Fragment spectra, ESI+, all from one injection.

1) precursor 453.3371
81.0706 74 C6H9+
93.0705 45 C7H9+
95.0861 100 C7H11+
105.0705 42 C8H9+
107.0861 64 C8H11+
109.1017 60 C8H13+
119.0860 47 C9H11+
121.1016 73
133.1015 65
135.1171 48
145.1014 40
147.1170 44
159.1173 47 C12H15+
161.1331 44 C12H17+
173.1331 48 C13H17+
175.1484 44 C13H19+
177.1638 40
201.1637 36 C15H21+
ID: C30H46O4, seen as [M+H-H2O]+. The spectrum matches enoxolone, CC1(C(=O)O)CCC2(C)CCC3(C)C(=CC(=O)C4C5(C)CCC(O)C(C)(C)C5CCC43C)C2C1 (MSI level 2). Eluted at 7.2 min.

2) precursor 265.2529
55.0551 34 C4H7+
57.0708 31 C4H9+
67.0551 53 C5H7+ loss of C13H26O
69.0707 100 C5H9+ loss of C13H24O
71.0864 18 C5H11+ loss of C13H22O
81.0707 74 C6H9+ loss of C12H24O
83.0863 89 C6H11+ loss of C12H22O
93.0706 30 C7H9+ loss of C11H24O
95.0862 81 C7H11+ loss of C11H22O
97.0655 20 C6H9O+ loss of C12H24
97.1019 60 C7H13+ loss of C11H20O
107.0862 29 C8H11+ loss of C10H22O
109.1018 43 C8H13+ loss of C10H20O
111.1174 30 C8H15+ loss of C10H18O
121.1018 73
135.1172 56
149.1329 23 C11H17+ loss of C7H16O
265.2532 23 C18H33O+ precursor
ID: Lipid FA 18:1 (C18H34O2, [M+H-H2O]+), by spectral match. Eluted at 7.5 min.

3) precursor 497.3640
69.0707 36 C5H9+
81.0707 100 C6H9+
93.0705 78 C7H9+
95.0862 93 C7H11+
105.0704 61 C8H9+
107.0861 88 C8H11+
109.1017 73 C8H13+
119.0860 73 C9H11+
121.1016 79
133.1016 67
135.1172 47
145.1017 54
147.1172 54
157.1015 35 C12H13+
159.1173 55 C12H15+
161.1332 42 C12H17+
173.1330 32 C13H17+
189.1642 64
ID: Putatively 3-O-acetyl-11-hydroxy-beta-boswellic acid (C32H50O5, [M+H-H2O]+): CC(=O)OC1CCC2(C)C(CCC3(C)C2C(O)C=C2C4C(C)C(C)CCC4(C)CCC23C)C1(C)C(=O)O. Compound class: Prenol lipids. Eluted at 7.1 min.

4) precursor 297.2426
55.0550 40 C4H7+
57.0706 43 C4H9+
67.0549 71 C5H7+
69.0705 100 C5H9+
71.0861 22 C5H11+
79.0548 25 C6H7+
81.0705 90 C6H9+
83.0861 90 C6H11+
93.0704 50 C7H9+
95.0860 91 C7H11+
97.0653 30 C6H9O+
97.1016 54 C7H13+
107.0859 49 C8H11+ loss of C10H22O3
109.1015 56 C8H13+ loss of C10H20O3
121.1014 72
123.1170 28
135.1170 65
149.1326 30 C11H17+ loss of C7H16O3
ID: FA 18:2;O, C18H32O3, [M+H]+ (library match). Eluted at 6.6 min.

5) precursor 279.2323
55.0550 6 C4H7+
67.0549 79 C5H7+
69.0706 12 C5H9+
79.0549 6 C6H7+
81.0705 100 C6H9+ loss of C12H22O2
83.0861 8 C6H11+ loss of C12H20O2
93.0704 8 C7H9+ loss of C11H22O2
95.0860 78 C7H11+ loss of C11H20O2
97.1018 4 C7H13+ loss of C11H18O2
107.0858 7 C8H11+ loss of C10H20O2
109.1016 54 C8H13+ loss of C10H18O2
121.1015 8
123.1170 33
133.1011 5
135.1169 7
137.1326 11 C10H17+ loss of C8H14O2
149.0235 4
149.1324 5 C11H17+ loss of C7H14O2
ID: C18H32O3, seen as [M+H-H2O]+: FA 18:2;O. Belongs to fatty acid. Eluted at 7.0 min.

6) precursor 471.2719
67.0548 5 C5H7+
81.0706 17 C6H9+
83.0110 25 C2H4NaO2+
83.0861 5
93.0704 50 C7H9+
95.0862 14 C7H11+
105.0703 7 C8H9+
107.0860 6 C8H11+
119.0863 8 C9H11+
121.1019 5
159.1172 5 C12H15+
171.1174 5 C13H15+
269.1882 9
351.2306 90 C22H32NaO2+ loss of C4H8O4
352.2332 8
411.2517 100 C24H36NaO4+ loss of C2H4O2
412.2539 14
471.2731 25 C26H40NaO6+ precursor
ID: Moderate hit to [(2E,6Z,10Z)-7,11-bis(acetyloxymethyl)-3,15-dimethylhexadeca-2,6,10,14-tetraenyl] acetate, CC(=O)OCC=C(C)CCC=C(CCC=C(CCC=C(C)C)COC(C)=O)COC(C)=O; C26H40O6 as [M+Na]+. The formula is firmer than the structure. Eluted at 8.3 min.

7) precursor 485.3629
85.0654 34
95.0862 73 C7H11+
107.0862 59 C8H11+
109.1017 80 C8H13+
119.0862 62 C9H11+
121.1019 72
123.1175 35
133.1016 100
135.1171 46
145.1025 47
147.1175 44
159.1178 43 C12H15+
161.1329 62 C12H17+
175.1494 43 C13H19+
187.1488 53 C14H19+
189.1637 34 C14H21+
201.1643 51
205.1592 67
ID: [M+H]+ of C31H48O4; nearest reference COC(=O)C1(C)CCC2(C)CCC3(C)C(=C2C1)CC(=O)C1C2(C)CCC(O)C(C)(C)C2CCC13C, or a close isomer. Alternative with the same formula: Methyl glycyrrhetinate (COC(=O)C1(C)CCC2(C)CCC3(C)C(=CC(=O)C4C5(C)CCC(O)C(C)(C)C5CCC43C)C2C1). Eluted at 6.8 min.

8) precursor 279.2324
55.0551 6 C4H7+
67.0550 79 C5H7+
69.0706 10 C5H9+
79.0549 4 C6H7+
81.0706 100 C6H9+ loss of C12H22O2
83.0861 6 C6H11+ loss of C12H20O2
93.0706 7 C7H9+ loss of C11H22O2
95.0861 84 C7H11+ loss of C11H20O2
97.1018 4 C7H13+ loss of C11H18O2
107.0861 7 C8H11+ loss of C10H20O2
109.1017 60 C8H13+ loss of C10H18O2
121.1016 8
123.1172 30
135.1171 5
137.1328 10 C10H17+ loss of C8H14O2
149.1328 4 C11H17+ loss of C7H14O2
173.1331 3
279.2342 3 C18H31O2+ precursor
ID: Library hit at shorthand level: FA 18:3 | C18H30O2 | [M+H]+. Compound class: fatty acid. Eluted at 6.9 min.

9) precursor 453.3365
64.0883 55
81.0704 88 C6H9+
93.0703 69 C7H9+
95.0859 100 C7H11+
105.0704 43 C8H9+
107.0858 98 C8H11+
109.1015 86 C8H13+
119.0857 64 C9H11+
121.1013 96
123.1170 54
133.1012 79
135.1168 56
147.1169 72
149.1324 43 C11H17+
159.1168 57 C12H15+
161.1323 73 C12H17+
175.1481 73 C13H19+
201.1639 50 C15H21+
ID: Putatively enoxolone (C30H46O4, [M+H-H2O]+): CC1(C(=O)O)CCC2(C)CCC3(C)C(=CC(=O)C4C5(C)CCC(O)C(C)(C)C5CCC43C)C2C1. (Prenol lipids). Eluted at 7.1 min.

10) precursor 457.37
81.0707 52 C6H9+
93.0706 30 C7H9+
95.0863 100 C7H11+
107.0864 54 C8H11+
109.1020 84 C8H13+
119.0861 34 C9H11+
121.1017 67
133.1017 36
135.1173 50
149.1329 49 C11H17+
161.1333 33 C12H17+
163.1488 98 C12H19+
175.1493 29 C13H19+
177.1643 33 C13H21+
189.1640 50 C14H21+
191.1799 38 C14H23+
203.1800 54 C15H23+
411.3638 39 C29H47O+ loss of CH2O2
ID: [M+H]+, C30H48O3, CC1CCC2(C(=O)O)CCC3(C)C(=CCC4C5(C)CCC(O)C(C)(C)C5CCC43C)C2C1C, Ursolic acid [level 2]. Class: Lipids and lipid-like molecules / Prenol lipids. Eluted at 7.0 min.

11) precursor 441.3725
69.0705 45 C5H9+
81.0704 57 C6H9+
83.0861 24 C6H11+
93.0703 32 C7H9+
95.0859 90 C7H11+
107.0859 68 C8H11+
109.1014 67 C8H13+
119.0859 37 C9H11+
121.1013 69
123.1169 57
133.1013 40
135.1170 49
147.1168 35
149.1326 47 C11H17+
161.1325 33 C12H17+
163.1481 100 C12H19+
175.1482 30 C13H19+
191.1796 24
ID: [M+H-2H2O]+, C30H52O4, CC(C)=CCCC(C)(O)C1CCC2(C)C1C(O)CC1C3(C)CCC(O)C(C)(C)C3C(O)CC12C, Protopanaxatriol [level 2]. Eluted at 6.7 min.

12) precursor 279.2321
55.0549 6 C4H7+
64.0635 4
67.0549 83 C5H7+
69.0705 10 C5H9+
79.0547 6 C6H7+
81.0704 100 C6H9+ loss of C12H22O2
83.0860 7 C6H11+ loss of C12H20O2
93.0703 11 C7H9+ loss of C11H22O2
95.0859 85 C7H11+ loss of C11H20O2
107.0858 9 C8H11+ loss of C10H20O2
109.1014 31 C8H13+ loss of C10H18O2
121.1013 8
123.1169 14
131.0856 6 C10H11+ loss of C8H20O2
135.1170 9
137.1325 8 C10H17+ loss of C8H14O2
149.1324 6 C11H17+ loss of C7H14O2
173.1324 6
ID: [M+H]+ of FA 18:3, C18H30O2; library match, given at the level the spectrum supports. Class: fatty acid. Eluted at 6.6 min.

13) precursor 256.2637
57.0706 9 C4H9+ loss of C12H25NO
69.0705 2 C5H9+ loss of C11H25NO
71.0862 4 C5H11+ loss of C11H23NO
74.0607 5 C3H8NO+ loss of C13H26
81.0703 1 C6H9+ loss of C10H25NO
83.0862 2 C6H11+ loss of C10H23NO
85.1018 2 C6H13+ loss of C10H21NO
88.0763 19 C4H10NO+ loss of C12H24
95.0862 1 C7H11+ loss of C9H23NO
97.1015 1 C7H13+ loss of C9H21NO
100.0762 1 C5H10NO+ loss of C11H24
102.0918 12 C5H12NO+ loss of C11H22
116.1072 4 C6H14NO+ loss of C10H20
130.1227 1 C7H16NO+ loss of C9H18
144.1383 1 C8H18NO+ loss of C8H16
158.1540 1 C9H20NO+ loss of C7H14
186.1855 1
256.2636 100 C16H34NO+ precursor
ID: Neutral formula C16H33NO ([M+H]+); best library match Palmitamide, SMILES CCCCCCCCCCCCCCCC(N)=O. Lipid shorthand: FA 16:0 amide. Chain, branch and double-bond positions are not determined. Compound class: Fatty Acyls. Eluted at 7.1 min.

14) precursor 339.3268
55.0552 38 C4H7+
57.0708 100 C4H9+
64.0571 39
67.0550 21 C5H7+
69.0708 84 C5H9+
71.0864 92 C5H11+
81.0707 58 C6H9+
83.0863 78 C6H11+
85.1020 51 C6H13+
93.0707 29 C7H9+
95.0862 61 C7H11+
97.0654 21 C6H9O+
97.1018 76 C7H13+
107.0862 29 C8H11+
109.1019 40 C8H13+
121.1018 43
135.1171 37
149.1331 34 C11H17+ loss of C11H26O2
ID: [M+H]+ of FA 22:1, C22H42O2; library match, given at the level the spectrum supports. Eluted at 7.6 min.

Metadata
Species: Euphorbiaceae
MS platform: Q-Exactive Plus
Preparation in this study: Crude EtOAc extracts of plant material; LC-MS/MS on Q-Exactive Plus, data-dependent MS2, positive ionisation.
Sample: setting: New Caledonia; material: plant crude extract; extract: ethyl acetate; method: Q-Exactive Plus, ddMS2, positive mode
Dataset: New Caledonian Euphorbiaceae part2
